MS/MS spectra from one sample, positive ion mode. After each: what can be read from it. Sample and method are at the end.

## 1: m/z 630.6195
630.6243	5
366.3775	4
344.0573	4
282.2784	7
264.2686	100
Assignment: Ion formula C42H80NO2+; adduct and structure open. Class: Sphingolipids.

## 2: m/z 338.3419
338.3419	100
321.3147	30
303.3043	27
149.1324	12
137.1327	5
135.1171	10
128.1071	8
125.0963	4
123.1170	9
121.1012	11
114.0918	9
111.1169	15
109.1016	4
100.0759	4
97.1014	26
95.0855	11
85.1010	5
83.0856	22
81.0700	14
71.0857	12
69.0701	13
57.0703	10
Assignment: Ion C22H44NO+, likely [M+H]+ of C22H43NO; structure open.

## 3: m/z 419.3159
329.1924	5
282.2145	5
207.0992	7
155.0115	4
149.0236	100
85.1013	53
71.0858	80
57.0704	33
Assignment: Formula only (level 4): C26H42O4, [M+H]+.

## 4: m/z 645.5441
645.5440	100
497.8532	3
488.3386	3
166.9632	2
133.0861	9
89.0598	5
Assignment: Ion formula probably C39H74NaO5+.

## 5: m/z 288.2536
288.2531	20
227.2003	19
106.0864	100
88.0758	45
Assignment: Lauryl diethanolamide, CCCCCCCCCCCC(=O)N(CCO)CCO or a close isomer (C16H33NO3, [M+H]+).
Candidates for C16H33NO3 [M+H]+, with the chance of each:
  Lauryl diethanolamide, CCCCCCCCCCCC(=O)N(CCO)CCO (16%)
  other (84%)

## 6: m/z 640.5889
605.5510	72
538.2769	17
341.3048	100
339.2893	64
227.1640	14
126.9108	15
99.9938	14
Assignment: Fragments are those of a diacylglycerol. Mass fits DG 18:0_18:1, C39H74O5, as [M+NH4]+. Chain lengths come from the fragments; sn-positions and double-bond positions are open.

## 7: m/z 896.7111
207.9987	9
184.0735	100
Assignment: phosphatidylcholine; PC 44:3; C52H98NO8P; [M+H]+.

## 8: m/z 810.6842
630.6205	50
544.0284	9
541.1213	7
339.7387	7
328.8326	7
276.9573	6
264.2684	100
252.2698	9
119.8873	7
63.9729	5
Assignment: [M+H]+ of HexCer 18:1;O2/24:1, C48H91NO8 (rule-based lipid annotation).

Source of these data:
Species: Homo sapiens
Acquired on: Thermo Q Exactive Orbitrap
This injection: material: prostate cancer cells; strain: 22Rv1; genotype: THEM6 knockout 1 (CRISPR); extract: butanol-methanol 1:1; condition: 22rv1_T6_KO1; chromatography: Reversed phase; Acquity CSH C18 (100 x 2.1mm, 1.7um)
Title: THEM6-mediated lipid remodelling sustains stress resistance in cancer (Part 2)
